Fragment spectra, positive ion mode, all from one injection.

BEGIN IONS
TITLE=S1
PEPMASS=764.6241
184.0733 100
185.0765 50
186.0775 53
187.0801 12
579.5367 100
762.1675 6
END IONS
No confident match or formula. Retention 6.7 min.

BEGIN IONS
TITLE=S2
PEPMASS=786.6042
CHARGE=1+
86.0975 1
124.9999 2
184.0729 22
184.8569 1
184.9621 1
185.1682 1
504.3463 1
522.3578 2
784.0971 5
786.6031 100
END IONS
Lipid: PC 36:2 (C44H84NO8P, [M+H]+). Retention 6.8 min.
Peak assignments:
- 124.9999 = C2H6O4P+
- 184.0729 = C5H15NO4P+
- 504.3463 = C26H51NO6P+
- 522.3578 = C26H53NO7P+
- 786.6031 = C44H85NO8P+ (precursor)

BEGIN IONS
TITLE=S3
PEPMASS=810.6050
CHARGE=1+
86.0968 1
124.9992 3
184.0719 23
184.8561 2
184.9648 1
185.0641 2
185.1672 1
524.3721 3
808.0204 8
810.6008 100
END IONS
PC 38:4, C46H84NO8P, [M+H]+; phosphatidylcholine by its class-specific fragments. Only the total of carbons and double bonds is known. Retention 6.8 min.
Peak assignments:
- 86.0968 = C5H12N+
- 124.9992 = C2H6O4P+
- 184.0719 = C5H15NO4P+
- 524.3721 = C26H55NO7P+
- 810.6008 = C46H85NO8P+ (precursor)

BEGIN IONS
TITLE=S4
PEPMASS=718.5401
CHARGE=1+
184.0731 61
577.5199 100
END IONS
Composition C39H77NO8P+; not identified further. Class: Glycerophospholipids. Estimated probability 0.99. Retention 6.9 min.
Peak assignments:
- 184.0731 = C5H15NO4P+
- 577.5199 = C37H69O4+

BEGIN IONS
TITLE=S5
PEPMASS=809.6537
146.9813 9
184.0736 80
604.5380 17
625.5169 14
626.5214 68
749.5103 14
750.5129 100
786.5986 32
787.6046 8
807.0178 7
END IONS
No confident match or formula. Retention 6.9 min.

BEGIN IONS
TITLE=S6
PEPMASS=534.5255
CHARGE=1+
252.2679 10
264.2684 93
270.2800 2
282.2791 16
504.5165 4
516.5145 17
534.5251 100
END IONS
Composition C35H68NO2+; not identified further. Class: Sphingolipids. Estimated probability 1.00. Retention 7.2 min.
Peak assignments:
- 252.2679 = C17H34N+
- 264.2684 = C18H34N+
- 282.2791 = C18H36NO+
- 504.5165 = C34H66NO+ (loss of CH2O)
- 516.5145 = C35H66NO+ (loss of H2O)
- 534.5251 = C35H68NO2+ (precursor)

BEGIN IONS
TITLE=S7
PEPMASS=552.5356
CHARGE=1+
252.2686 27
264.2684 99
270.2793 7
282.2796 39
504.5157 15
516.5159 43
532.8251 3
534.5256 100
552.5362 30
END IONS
Level 3: Cer 18:1;O2/17:0 | C35H69NO3 | [M+H]+. Retention 7.2 min.
Peak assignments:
- 252.2686 = C17H34N+
- 264.2684 = C18H34N+
- 270.2793 = C17H36NO+
- 282.2796 = C18H36NO+
- 504.5157 = C34H66NO+ (loss of CH4O2)
- 516.5159 = C35H66NO+ (loss of 2 H2O)
- 534.5256 = C35H68NO2+ (loss of H2O)
- 552.5362 = C35H70NO3+ (precursor)

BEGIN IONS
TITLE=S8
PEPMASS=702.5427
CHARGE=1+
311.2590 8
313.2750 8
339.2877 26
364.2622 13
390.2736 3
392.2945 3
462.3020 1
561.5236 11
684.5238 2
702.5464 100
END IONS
C39H77NO7P+; most likely C39H76NO7P as [M+H]+. No structure assigned. Class: Glycerophospholipids. Estimated probability 1.00. Retention 7.2 min.
Peak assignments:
- 311.2590 = C19H35O3+
- 313.2750 = C19H37O3+
- 339.2877 = C21H39O3+
- 392.2945 = C20H43NO4P+
- 561.5236 = C37H69O3+
- 702.5464 = C39H77NO7P+ (precursor)

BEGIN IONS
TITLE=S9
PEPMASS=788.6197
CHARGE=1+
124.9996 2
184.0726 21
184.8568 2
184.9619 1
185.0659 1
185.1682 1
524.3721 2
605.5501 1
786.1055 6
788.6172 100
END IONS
Lipid: PC 36:1 (C44H86NO8P, [M+H]+). Retention 7.3 min.
Peak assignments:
- 124.9996 = C2H6O4P+
- 184.0726 = C5H15NO4P+
- 524.3721 = C26H55NO7P+
- 605.5501 = C39H73O4+
- 788.6172 = C44H87NO8P+ (precursor)

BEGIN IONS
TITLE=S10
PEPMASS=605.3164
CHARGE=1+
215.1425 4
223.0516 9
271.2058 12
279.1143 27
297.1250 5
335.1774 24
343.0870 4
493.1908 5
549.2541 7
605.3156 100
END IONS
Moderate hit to Bis (2,4-di-tert-butylphenyl) pentaerythritol diphosphite, CC(C)(C)c1ccc(OP2OCC3(CO2)COP(Oc2ccc(C(C)(C)C)cc2C(C)(C)C)OC3)c(C(C)(C)C)c1; C33H50O6P2 as [M+H]+. The formula is firmer than the structure. Retention 7.3 min.
Peak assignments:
- 215.1425 = C15H19O+
- 223.0516 = C11H12O3P+
- 271.2058 = C19H27O+
- 279.1143 = C15H20O3P+
- 335.1774 = C19H28O3P+
- 605.3156 = C33H51O6P2+ (precursor)

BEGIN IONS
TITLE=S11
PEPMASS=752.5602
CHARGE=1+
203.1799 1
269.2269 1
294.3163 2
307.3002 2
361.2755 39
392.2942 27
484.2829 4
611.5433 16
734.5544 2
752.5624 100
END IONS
Lipid PE O-38:5 (C43H78NO7P, [M+H]+); chains and positions are not fixed. Estimated probability 0.99. Retention 7.4 min.
Peak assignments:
- 294.3163 = C20H40N+
- 307.3002 = C21H39O+
- 484.2829 = C25H43NO6P+
- 611.5433 = C41H71O3+
- 752.5624 = C43H79NO7P+ (precursor)

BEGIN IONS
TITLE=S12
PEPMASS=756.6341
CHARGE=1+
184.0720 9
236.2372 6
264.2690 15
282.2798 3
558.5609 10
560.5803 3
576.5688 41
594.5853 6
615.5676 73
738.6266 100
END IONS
C44H86NO8+; most likely C44H85NO8 as [M+H]+. No structure assigned. Class: Sphingolipids. Estimated probability 0.99. Retention 7.5 min.
Peak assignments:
- 236.2372 = C16H30N+
- 264.2690 = C18H34N+
- 558.5609 = C38H72NO+
- 576.5688 = C38H74NO2+
- 594.5853 = C38H76NO3+
- 615.5676 = C41H75O3+
- 738.6266 = C44H84NO7+ (loss of H2O)

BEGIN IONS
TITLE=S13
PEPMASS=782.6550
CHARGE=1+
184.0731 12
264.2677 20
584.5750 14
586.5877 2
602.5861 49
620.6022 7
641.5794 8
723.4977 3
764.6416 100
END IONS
C46H88NO8+; most likely C46H87NO8 as [M+H]+. No structure assigned. Class: Sphingolipids. Estimated probability 0.97. Retention 7.5 min.
Peak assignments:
- 184.0731 = C9H12O4+•
- 264.2677 = C18H34N+
- 584.5750 = C40H74NO+
- 602.5861 = C40H76NO2+
- 764.6416 = C46H86NO7+ (loss of H2O)

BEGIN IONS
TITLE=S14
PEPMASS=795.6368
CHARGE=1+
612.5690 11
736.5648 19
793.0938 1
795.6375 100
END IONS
C44H89N2NaO6P+; most likely C44H89N2O6P as [M+Na]+. No structure assigned. Estimated probability 0.97. Retention 7.5 min.
Peak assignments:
- 736.5648 = C41H80NNaO6P+ (loss of C3H9N)
- 795.6375 = C44H89N2NaO6P+ (precursor)

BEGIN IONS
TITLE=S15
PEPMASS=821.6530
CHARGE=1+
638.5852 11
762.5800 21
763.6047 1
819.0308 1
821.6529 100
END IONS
C46H91N2NaO6P+; most likely C46H91N2O6P as [M+Na]+. No structure assigned. Estimated probability 0.98. Retention 7.5 min.
Peak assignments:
- 762.5800 = C43H82NNaO6P+ (loss of C3H9N)
- 763.6047 = C43H85N2NaO5P+ (loss of C3H6O)
- 821.6529 = C46H91N2NaO6P+ (precursor)

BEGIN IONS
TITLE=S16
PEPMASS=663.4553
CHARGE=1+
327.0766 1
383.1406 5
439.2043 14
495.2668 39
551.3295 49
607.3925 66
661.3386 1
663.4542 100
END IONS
[M+H]+ of Tris(2,4-di-tert-butylphenyl)phosphate (C42H63O4P); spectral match. CC(C)(C)c1ccc(OP(=O)(Oc2ccc(C(C)(C)C)cc2C(C)(C)C)Oc2ccc(C(C)(C)C)cc2C(C)(C)C)c(C(C)(C)C)c1. Retention 7.6 min.
Peak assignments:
- 383.1406 = C22H24O4P+
- 439.2043 = C26H32O4P+
- 495.2668 = C30H40O4P+
- 551.3295 = C34H48O4P+
- 607.3925 = C38H56O4P+ (loss of C4H8)
- 663.4542 = C42H64O4P+ (precursor)

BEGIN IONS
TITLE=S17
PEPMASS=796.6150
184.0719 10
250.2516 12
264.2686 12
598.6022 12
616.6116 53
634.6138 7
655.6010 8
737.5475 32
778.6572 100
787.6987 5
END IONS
No confident match or formula. Retention 7.7 min.

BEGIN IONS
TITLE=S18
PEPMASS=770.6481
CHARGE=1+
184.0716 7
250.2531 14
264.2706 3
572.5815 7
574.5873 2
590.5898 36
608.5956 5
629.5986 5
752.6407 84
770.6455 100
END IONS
C45H88NO8+; most likely C45H87NO8 as [M+H]+. No structure assigned. Class: Sphingolipids. Estimated probability 0.98. Retention 7.7 min.
Peak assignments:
- 250.2531 = C17H32N+
- 590.5898 = C39H76NO2+
- 608.5956 = C39H78NO3+
- 752.6407 = C45H86NO7+ (loss of H2O)
- 770.6455 = C45H88NO8+ (precursor)

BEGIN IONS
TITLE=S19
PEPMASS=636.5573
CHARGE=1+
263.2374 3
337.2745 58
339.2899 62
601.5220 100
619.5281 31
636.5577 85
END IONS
diacylglycerol; DG 18:1_18:2; C39H70O5; [M+NH4]+. Retention 7.8 min.
Peak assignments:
- 337.2745 = C21H37O3+
- 339.2899 = C21H39O3+
- 601.5220 = C39H69O4+ (loss of H2O + NH3)
- 619.5281 = C39H71O5+ (loss of NH3)
- 636.5577 = C39H74NO5+ (precursor)

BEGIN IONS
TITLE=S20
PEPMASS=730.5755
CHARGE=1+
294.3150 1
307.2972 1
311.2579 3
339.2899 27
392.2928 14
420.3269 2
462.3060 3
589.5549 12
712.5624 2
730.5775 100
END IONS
C41H81NO7P+; most likely C41H80NO7P as [M+H]+. No structure assigned. Estimated probability 0.99. Retention 7.8 min.
Peak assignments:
- 294.3150 = C20H40N+
- 311.2579 = C19H35O3+
- 339.2899 = C21H39O3+
- 589.5549 = C39H73O3+
- 712.5624 = C41H79NO6P+ (loss of H2O)
- 730.5775 = C41H81NO7P+ (precursor)

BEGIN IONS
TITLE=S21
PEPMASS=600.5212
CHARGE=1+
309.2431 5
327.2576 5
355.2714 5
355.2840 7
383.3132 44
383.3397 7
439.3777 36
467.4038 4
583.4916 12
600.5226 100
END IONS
[M+NH4]+ of TG 32:0, C35H66O6 (rule-based lipid annotation). Retention 7.9 min.
Peak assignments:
- 309.2431 = C19H33O3+
- 327.2576 = C22H33NO+•
- 355.2840 = C21H39O4+
- 383.3132 = C23H43O4+
- 439.3777 = C27H51O4+
- 583.4916 = C35H67O6+ (loss of NH3)
- 600.5226 = C35H70NO6+ (precursor)

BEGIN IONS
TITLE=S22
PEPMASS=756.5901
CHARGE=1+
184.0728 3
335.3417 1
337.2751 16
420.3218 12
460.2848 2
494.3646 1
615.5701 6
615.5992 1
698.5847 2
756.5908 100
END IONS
Composition C43H83NO7P+; not identified further. Class: Glycerophospholipids. Estimated probability 1.00. Retention 7.9 min.
Peak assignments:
- 184.0728 = C5H15NO4P+
- 337.2751 = C21H37O3+
- 420.3218 = C22H47NO4P+
- 460.2848 = C23H43NO6P+
- 615.5701 = C41H75O3+
- 698.5847 = C41H81NO5P+ (loss of C2H2O2)
- 756.5908 = C43H83NO7P+ (precursor)

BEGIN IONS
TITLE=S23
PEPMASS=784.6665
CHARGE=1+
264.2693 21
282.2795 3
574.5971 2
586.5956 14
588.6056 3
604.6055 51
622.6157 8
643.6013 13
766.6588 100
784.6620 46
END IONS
C46H90NO8+; most likely C46H89NO8 as [M+H]+. No structure assigned. Class: Sphingolipids. Estimated probability 1.00. Retention 7.9 min.
Peak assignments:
- 264.2693 = C18H34N+
- 586.5956 = C40H76NO+
- 604.6055 = C40H78NO2+
- 622.6157 = C40H80NO3+
- 643.6013 = C43H79O3+
- 766.6588 = C46H88NO7+ (loss of H2O)
- 784.6620 = C46H90NO8+ (precursor)

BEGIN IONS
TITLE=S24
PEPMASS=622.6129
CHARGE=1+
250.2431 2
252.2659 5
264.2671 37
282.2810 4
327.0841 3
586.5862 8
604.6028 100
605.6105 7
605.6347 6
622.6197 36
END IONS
ceramide; Cer 18:1;O2/22:0; C40H79NO3; [M+H]+. Retention 8.0 min.
Peak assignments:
- 264.2671 = C18H34N+
- 604.6028 = C40H78NO2+ (loss of H2O)
- 622.6197 = C40H80NO3+ (precursor)

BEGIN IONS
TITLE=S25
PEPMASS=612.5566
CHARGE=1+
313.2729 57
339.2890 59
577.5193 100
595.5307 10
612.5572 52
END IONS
[M+NH4]+ of DG 16:0_18:1, C37H70O5 (rule-based lipid annotation). Retention 8.0 min.
Peak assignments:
- 313.2729 = C19H37O3+
- 339.2890 = C21H39O3+
- 577.5193 = C37H69O4+ (loss of H2O + NH3)
- 595.5307 = C37H71O5+ (loss of NH3)
- 612.5572 = C37H74NO5+ (precursor)

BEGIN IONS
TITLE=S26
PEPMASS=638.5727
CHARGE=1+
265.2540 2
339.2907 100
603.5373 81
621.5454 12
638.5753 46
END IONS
[M+NH4]+ of DG 18:1_18:1, C39H72O5 (rule-based lipid annotation). Retention 8.1 min.
Peak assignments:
- 339.2907 = C21H39O3+
- 603.5373 = C39H71O4+ (loss of H2O + NH3)
- 621.5454 = C39H73O5+ (loss of NH3)
- 638.5753 = C39H76NO5+ (precursor)

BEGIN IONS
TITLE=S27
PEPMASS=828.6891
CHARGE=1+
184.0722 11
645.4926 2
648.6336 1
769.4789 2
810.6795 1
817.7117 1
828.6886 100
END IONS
[M+H]+ of PC O-40:2, C48H94NO7P (rule-based lipid annotation). Retention 8.2 min.
Peak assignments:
- 184.0722 = C5H15NO4P+
- 828.6886 = C48H95NO7P+ (precursor)

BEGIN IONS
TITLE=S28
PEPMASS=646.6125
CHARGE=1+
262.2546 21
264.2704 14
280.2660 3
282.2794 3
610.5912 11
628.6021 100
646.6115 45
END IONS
C42H80NO3+; most likely C42H79NO3 as [M+H]+. No structure assigned. Estimated probability 0.99. Retention 8.2 min.
Peak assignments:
- 610.5912 = C42H76NO+ (loss of 2 H2O)
- 628.6021 = C42H78NO2+ (loss of H2O)
- 646.6115 = C42H80NO3+ (precursor)

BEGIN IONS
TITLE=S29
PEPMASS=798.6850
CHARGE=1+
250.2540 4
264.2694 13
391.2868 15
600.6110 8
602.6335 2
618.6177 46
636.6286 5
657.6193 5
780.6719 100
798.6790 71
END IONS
C47H92NO8+; most likely C47H91NO8 as [M+H]+. No structure assigned. Class: Sphingolipids. Estimated probability 0.99. Retention 8.2 min.
Peak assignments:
- 264.2694 = C18H34N+
- 391.2868 = C27H37NO+•
- 600.6110 = C41H78NO+
- 618.6177 = C41H80NO2+
- 636.6286 = C41H82NO3+
- 657.6193 = C44H81O3+
- 780.6719 = C47H90NO7+ (loss of H2O)
- 798.6790 = C47H92NO8+ (precursor)

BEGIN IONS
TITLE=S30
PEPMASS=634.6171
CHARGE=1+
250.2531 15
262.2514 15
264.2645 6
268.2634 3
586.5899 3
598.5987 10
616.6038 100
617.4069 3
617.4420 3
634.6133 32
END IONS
C41H80NO3+; most likely C41H79NO3 as [M+H]+. No structure assigned. Estimated probability 0.98. Retention 8.4 min.
Peak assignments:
- 250.2531 = C17H32N+
- 262.2514 = C18H32N+
- 616.6038 = C41H78NO2+ (loss of H2O)
- 634.6133 = C41H80NO3+ (precursor)

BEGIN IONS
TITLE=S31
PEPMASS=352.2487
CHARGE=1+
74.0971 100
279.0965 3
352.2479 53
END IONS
Composition C20H34NO4+; not identified further. Estimated probability 0.95. Retention 8.4 min.
Peak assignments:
- 74.0971 = C4H12N+
- 352.2479 = C20H34NO4+ (precursor)

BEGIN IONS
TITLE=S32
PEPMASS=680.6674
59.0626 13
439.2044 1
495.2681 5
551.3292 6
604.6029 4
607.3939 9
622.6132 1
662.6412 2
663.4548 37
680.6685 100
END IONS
No annotation. Retention 8.5 min.

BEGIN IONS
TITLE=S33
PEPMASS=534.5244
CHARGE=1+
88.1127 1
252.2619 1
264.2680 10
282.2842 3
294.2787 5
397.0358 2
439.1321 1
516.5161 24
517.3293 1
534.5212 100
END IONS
Lipid: Cer 18:1;O2/17:0 (C35H69NO3, [M+H-H2O]+). Retention 8.6 min.
Peak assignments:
- 264.2680 = C18H34N+
- 294.2787 = C19H36NO+
- 516.5161 = C35H66NO+ (loss of H2O)
- 534.5212 = C35H68NO2+ (precursor)

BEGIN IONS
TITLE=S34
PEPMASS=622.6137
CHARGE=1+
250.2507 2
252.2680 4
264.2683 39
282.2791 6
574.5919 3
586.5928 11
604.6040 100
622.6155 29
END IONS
ceramide; Cer 18:1;O2/22:0; C40H79NO3; [M+H]+. Double-bond positions are not determined. Retention 8.6 min.
Peak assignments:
- 264.2683 = C18H34N+
- 282.2791 = C18H36NO+
- 586.5928 = C40H76NO+ (loss of 2 H2O)
- 604.6040 = C40H78NO2+ (loss of H2O)
- 622.6155 = C40H80NO3+ (precursor)

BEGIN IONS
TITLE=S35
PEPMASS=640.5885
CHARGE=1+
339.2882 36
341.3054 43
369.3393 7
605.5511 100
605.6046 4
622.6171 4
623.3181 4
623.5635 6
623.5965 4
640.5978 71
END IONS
Head-group and chain ions give diacylglycerol: DG 18:0_18:1, C39H74O5, [M+NH4]+. Double-bond positions are not determined. Retention 8.6 min.
Peak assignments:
- 339.2882 = C21H39O3+
- 341.3054 = C21H41O3+
- 605.5511 = C39H73O4+ (loss of H2O + NH3)
- 623.5635 = C39H75O5+ (loss of NH3)

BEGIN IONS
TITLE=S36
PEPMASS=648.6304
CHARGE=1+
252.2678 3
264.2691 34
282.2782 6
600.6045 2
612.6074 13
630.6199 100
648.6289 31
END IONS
Head-group and chain ions give ceramide: Cer 18:1;O2/24:1, C42H81NO3, [M+H]+. Double-bond positions are not determined. Retention 8.6 min.
Peak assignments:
- 264.2691 = C18H34N+
- 282.2782 = C18H36NO+
- 612.6074 = C42H78NO+ (loss of 2 H2O)
- 630.6199 = C42H80NO2+ (loss of H2O)
- 648.6289 = C42H82NO3+ (precursor)

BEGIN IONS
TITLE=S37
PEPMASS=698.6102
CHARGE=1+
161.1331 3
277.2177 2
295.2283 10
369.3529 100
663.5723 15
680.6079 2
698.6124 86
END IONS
C45H80NO4+; most likely C45H76O4 as [M+NH4]+. No structure assigned. Class: Steroids and steroid derivatives. Estimated probability 0.99. Retention 8.6 min.
Peak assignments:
- 295.2283 = C18H31O3+
- 369.3529 = C27H45+
- 663.5723 = C45H75O3+ (loss of H2O + NH3)
- 698.6124 = C45H80NO4+ (precursor)

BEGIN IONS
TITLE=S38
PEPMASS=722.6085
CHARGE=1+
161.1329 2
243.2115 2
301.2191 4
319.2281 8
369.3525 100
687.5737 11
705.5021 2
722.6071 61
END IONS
Lipid CE 20:4;O2 (C47H76O4, [M+NH4]+); chains and positions are not fixed. Estimated probability 0.93. Retention 8.6 min.
Peak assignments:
- 319.2281 = C20H31O3+
- 369.3525 = C27H45+
- 687.5737 = C47H75O3+ (loss of H2O + NH3)
- 722.6071 = C47H80NO4+ (precursor)

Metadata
Species: Mus musculus
Material: plasma
Treatment: control diet
Time: 24 weeks of age
Strain: C57BL/6
Study: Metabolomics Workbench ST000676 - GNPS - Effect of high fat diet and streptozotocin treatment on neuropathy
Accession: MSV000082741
